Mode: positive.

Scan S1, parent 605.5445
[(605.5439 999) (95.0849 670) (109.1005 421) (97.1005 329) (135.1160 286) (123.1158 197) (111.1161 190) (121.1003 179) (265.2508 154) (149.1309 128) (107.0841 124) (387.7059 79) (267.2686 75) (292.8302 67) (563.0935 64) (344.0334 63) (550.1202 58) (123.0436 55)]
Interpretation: The ion is C39H73O4+. Retention 0.7 min.

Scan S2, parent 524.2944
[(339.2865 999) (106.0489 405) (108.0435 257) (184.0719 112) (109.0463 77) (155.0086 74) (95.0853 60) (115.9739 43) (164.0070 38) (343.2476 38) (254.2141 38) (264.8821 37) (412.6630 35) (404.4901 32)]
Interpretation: Fragments: 339.2865 C21H39O3+, 184.0719 C5H15NO4P+, 155.0086 C3H8O5P+, 108.0435 C6H6NO+, 106.0489 C3H8NO3+, 95.0853 C7H11+. Lipid LPS 18:1 (C24H46NO9P, [M+H]+); chains and positions are not fixed. Retention 0.9 min.

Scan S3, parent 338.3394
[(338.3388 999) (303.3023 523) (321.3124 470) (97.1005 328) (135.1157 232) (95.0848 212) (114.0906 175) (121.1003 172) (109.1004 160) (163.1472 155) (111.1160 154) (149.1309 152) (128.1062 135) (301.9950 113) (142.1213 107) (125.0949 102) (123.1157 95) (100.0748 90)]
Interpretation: Assigned ions: 321.3124 C22H41O+, 303.3023 C22H39+, 135.1157 C10H15+, 114.0906 C6H12NO+, 97.1005 C7H13+, 95.0848 C7H11+. Ion C22H44NO+, likely [M+H]+ of C22H43NO; structure open. Retention 1.2 min.

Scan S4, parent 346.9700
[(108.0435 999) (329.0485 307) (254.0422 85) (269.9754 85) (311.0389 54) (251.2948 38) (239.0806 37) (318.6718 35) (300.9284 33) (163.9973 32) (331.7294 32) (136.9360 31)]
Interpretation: No annotation. Retention 1.7 min.

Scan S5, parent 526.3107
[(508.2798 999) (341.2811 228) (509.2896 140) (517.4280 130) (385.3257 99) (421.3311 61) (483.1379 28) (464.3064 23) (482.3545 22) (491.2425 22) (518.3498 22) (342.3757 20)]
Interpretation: No annotation. Retention 2.0 min.

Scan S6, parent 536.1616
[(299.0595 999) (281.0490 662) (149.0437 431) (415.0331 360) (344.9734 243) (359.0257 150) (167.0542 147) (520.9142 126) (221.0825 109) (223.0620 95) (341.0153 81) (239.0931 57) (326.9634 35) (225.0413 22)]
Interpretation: Unassigned. Retention 2.4 min.

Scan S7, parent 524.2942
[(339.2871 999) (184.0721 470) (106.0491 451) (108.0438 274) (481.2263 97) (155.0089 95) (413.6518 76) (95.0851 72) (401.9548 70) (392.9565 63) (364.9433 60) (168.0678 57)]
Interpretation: Assigned ions: 339.2871 C21H39O3+, 184.0721 C5H15NO4P+, 155.0089 C3H8O5P+, 108.0438 C6H6NO+, 106.0491 C3H8NO3+, 95.0851 C7H11+. Lipid LPS 18:1 (C24H46NO9P, [M+H]+); chains and positions are not fixed. Retention 3.2 min.

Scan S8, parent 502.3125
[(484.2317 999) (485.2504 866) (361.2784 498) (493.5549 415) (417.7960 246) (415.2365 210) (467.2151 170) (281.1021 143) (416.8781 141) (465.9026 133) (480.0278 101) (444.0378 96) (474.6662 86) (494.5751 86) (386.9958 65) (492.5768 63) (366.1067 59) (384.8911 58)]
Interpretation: No confident match or formula. Retention 3.6 min.

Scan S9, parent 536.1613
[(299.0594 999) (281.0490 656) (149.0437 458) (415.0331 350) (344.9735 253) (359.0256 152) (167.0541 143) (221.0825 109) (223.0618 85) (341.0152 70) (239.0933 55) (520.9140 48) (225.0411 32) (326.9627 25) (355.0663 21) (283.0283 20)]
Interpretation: Unknown. Retention 4.4 min.

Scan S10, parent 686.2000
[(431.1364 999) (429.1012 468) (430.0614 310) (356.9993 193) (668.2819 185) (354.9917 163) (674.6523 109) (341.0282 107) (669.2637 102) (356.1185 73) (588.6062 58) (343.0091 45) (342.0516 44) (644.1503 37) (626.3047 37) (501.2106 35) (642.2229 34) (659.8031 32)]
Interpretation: Unknown. Retention 4.9 min.

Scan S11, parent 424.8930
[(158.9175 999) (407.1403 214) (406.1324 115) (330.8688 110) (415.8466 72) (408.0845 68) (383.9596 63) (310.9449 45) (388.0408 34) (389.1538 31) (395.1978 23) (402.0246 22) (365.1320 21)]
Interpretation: No annotation. Retention 5.4 min.

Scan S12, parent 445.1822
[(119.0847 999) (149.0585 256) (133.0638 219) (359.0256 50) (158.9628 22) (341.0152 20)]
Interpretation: Ion C24H29O8+, likely [M+H]+ of C24H28O8; structure open. Retention 7.0 min.

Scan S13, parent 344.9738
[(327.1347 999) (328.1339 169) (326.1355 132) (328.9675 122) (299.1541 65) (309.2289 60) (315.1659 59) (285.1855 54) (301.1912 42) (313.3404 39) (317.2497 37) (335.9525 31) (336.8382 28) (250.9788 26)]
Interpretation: No annotation. Retention 7.0 min.

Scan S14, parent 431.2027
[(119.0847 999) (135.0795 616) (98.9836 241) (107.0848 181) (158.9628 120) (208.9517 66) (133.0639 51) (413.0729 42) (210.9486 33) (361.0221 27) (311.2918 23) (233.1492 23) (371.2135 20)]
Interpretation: Assigned ions: 135.0795 C9H11O+, 119.0847 C9H11+, 107.0848 C8H11+. The ion is C24H31O7+. Retention 7.6 min.

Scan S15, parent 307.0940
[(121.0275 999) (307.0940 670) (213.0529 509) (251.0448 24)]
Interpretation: Peaks explained: 213.0529 C13H9O3+, 121.0275 C7H5O2+. Ion C19H15O4+, likely [M+H]+ of C19H14O4; structure open. Retention 8.5 min.
Possible structures for C19H14O4 [M+H]+ (probability): O=C(c1ccc(O)cc1)c1ccc(O)cc1-c1ccc(O)cc1 (0.16) | [4-(4-hydroxyphenoxy)phenyl]-(4-hydroxyphenyl)methanone, O=C(c1ccc(O)cc1)c1ccc(Oc2ccc(O)cc2)cc1 (0.04) | none of these (0.80)

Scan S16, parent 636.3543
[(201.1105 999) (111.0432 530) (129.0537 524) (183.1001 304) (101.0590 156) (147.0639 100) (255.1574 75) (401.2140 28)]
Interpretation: Main product ions: 201.1105 C10H17O4+, 183.1001 C10H15O3+, 129.0537 C6H9O3+, 111.0432 C6H7O2+. Ion C30H54NO13+, likely [M+NH4]+ of C30H50O13; structure open. Retention 8.7 min.
Possible structures for C30H50O13 [M+NH4]+ (probability): O=C(O)CCCCC(=O)OCCCCOC(=O)CCCCC(=O)OCCCCOC(=O)CCCCC(=O)OCCCCO (in silico) (0.19) | none of these (0.81)

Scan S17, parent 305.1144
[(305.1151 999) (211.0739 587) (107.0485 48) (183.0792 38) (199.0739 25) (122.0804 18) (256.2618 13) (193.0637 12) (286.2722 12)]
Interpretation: Fragments: 211.0739 C14H11O2+, 199.0739 C13H11O2+, 183.0792 C13H11O+, 107.0485 C7H7O+. The ion is C20H17O3+. Retention 9.3 min.

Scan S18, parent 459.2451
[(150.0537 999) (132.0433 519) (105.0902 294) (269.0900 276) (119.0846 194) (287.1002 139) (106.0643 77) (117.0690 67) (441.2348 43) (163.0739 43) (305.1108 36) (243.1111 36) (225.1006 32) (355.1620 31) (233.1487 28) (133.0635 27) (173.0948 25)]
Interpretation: Assigned ions: 287.1002 C15H15N2O4+, 269.0900 C15H13N2O3+, 150.0537 C8H8NO2+, 132.0433 C8H6NO+, 119.0846 C9H11+, 105.0902 C5H13O2+. Ion C25H35N2O6+, likely [M+H]+ of C25H34N2O6; structure open. Retention 9.3 min.
Possible structures for C25H34N2O6 [M+H]+ (probability): CC(C)(CO)COC(=O)Nc1ccc(Cc2ccc(NC(=O)OCC(C)(C)CO)cc2)cc1 (in silico) (0.09) | O=C(Nc1ccc(Cc2ccc(NC(=O)OCCCCCO)cc2)cc1)OCCCCCO (in silico) (0.03) | none of these (0.88)

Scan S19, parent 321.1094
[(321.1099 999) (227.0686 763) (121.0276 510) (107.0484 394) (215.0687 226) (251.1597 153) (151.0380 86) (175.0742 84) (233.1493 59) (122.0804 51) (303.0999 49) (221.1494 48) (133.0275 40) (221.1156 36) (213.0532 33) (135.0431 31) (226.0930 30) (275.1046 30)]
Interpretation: Assigned ions: 227.0686 C14H11O3+, 215.0687 C13H11O3+, 175.0742 C11H11O2+, 151.0380 C8H7O3+, 121.0276 C7H5O2+, 107.0484 C7H7O+. The ion is C20H17O4+. Retention 9.4 min.

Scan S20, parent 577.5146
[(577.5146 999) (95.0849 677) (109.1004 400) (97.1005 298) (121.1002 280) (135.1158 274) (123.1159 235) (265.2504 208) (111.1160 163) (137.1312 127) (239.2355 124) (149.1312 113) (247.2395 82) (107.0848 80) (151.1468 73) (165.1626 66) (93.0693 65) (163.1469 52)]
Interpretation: Fragment formulas: 109.1004 C8H13+, 97.1005 C7H13+, 95.0849 C7H11+. The ion is C37H69O4+. Likely class: Glycerolipids. Retention 9.4 min.

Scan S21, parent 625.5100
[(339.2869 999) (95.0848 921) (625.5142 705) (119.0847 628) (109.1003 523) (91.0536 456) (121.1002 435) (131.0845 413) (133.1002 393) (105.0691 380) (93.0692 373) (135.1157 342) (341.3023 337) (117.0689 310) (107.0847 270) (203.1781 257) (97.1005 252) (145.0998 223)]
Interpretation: Ion C41H69O4+, likely [M+H-H2O]+ of C41H70O5; structure open. Likely class: Glycerolipids. Retention 9.8 min.

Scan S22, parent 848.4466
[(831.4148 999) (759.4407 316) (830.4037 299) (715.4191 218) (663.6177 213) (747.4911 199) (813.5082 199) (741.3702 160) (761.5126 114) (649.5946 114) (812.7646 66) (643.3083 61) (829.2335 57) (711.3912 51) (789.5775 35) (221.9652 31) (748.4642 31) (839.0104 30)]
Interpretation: Unknown. Retention 9.9 min.

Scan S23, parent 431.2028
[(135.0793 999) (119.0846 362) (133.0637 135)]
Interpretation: Assigned ions: 135.0793 C9H11O+, 119.0846 C9H11+. Best formula C24H30O7 as [M+H]+; not identified further. Retention 10.1 min.

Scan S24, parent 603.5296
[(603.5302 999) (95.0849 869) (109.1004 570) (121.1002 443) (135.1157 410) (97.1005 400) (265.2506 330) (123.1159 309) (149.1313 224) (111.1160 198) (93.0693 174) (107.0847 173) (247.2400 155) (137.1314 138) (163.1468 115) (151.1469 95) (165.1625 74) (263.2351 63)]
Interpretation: Ion C39H71O4+, likely [M+H-H2O]+ of C39H72O5; structure open. Retention 10.4 min.

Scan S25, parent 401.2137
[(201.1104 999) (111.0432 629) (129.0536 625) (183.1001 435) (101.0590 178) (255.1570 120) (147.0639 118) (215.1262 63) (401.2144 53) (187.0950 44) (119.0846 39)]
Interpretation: Fragment formulas: 201.1104 C10H17O4+, 111.0432 C6H7O2+. The ion is C20H33O8+. Retention 10.6 min.

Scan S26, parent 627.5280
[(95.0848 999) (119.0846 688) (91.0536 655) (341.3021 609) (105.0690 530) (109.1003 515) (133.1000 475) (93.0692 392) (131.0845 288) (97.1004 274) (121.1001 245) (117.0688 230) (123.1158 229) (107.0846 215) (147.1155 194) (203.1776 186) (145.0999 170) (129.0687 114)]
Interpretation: Ion C41H71O4+, likely [M+H-H2O]+ of C41H72O5; structure open. Retention 10.9 min.

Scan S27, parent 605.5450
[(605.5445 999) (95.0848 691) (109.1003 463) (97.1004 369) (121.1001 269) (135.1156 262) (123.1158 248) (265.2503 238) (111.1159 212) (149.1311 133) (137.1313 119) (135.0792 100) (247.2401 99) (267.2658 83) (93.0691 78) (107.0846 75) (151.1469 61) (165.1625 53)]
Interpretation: Ion C39H73O4+, likely [M+H-H2O]+ of C39H74O5; structure open. Retention 11.1 min.

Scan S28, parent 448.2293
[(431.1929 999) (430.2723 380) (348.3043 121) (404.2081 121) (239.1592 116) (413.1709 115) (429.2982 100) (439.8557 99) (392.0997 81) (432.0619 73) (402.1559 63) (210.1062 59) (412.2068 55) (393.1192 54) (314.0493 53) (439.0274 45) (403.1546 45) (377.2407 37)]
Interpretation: Unknown. Retention 11.5 min.

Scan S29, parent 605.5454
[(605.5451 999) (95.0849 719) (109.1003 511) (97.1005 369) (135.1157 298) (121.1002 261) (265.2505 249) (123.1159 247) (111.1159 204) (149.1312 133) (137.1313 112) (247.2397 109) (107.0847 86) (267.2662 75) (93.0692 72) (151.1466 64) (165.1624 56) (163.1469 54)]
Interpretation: Assigned ions: 109.1003 C8H13+, 97.1005 C7H13+, 95.0849 C7H11+. Ion C39H73O4+, likely [M+H-H2O]+ of C39H74O5; structure open. Likely class: Glycerolipids. Retention 12.1 min.

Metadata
Sample origin: Homo sapiens
Instrument: LTQ Orbitrap Velos
Preparation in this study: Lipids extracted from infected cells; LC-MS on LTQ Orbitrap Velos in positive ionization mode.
Dose: MOI 5
Method: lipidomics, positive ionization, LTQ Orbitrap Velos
Strain: 2B4
Time: 72 h post-infection
Material: cells
Treatment: icSARS-CoV delta ORF6 mutant infection
Study: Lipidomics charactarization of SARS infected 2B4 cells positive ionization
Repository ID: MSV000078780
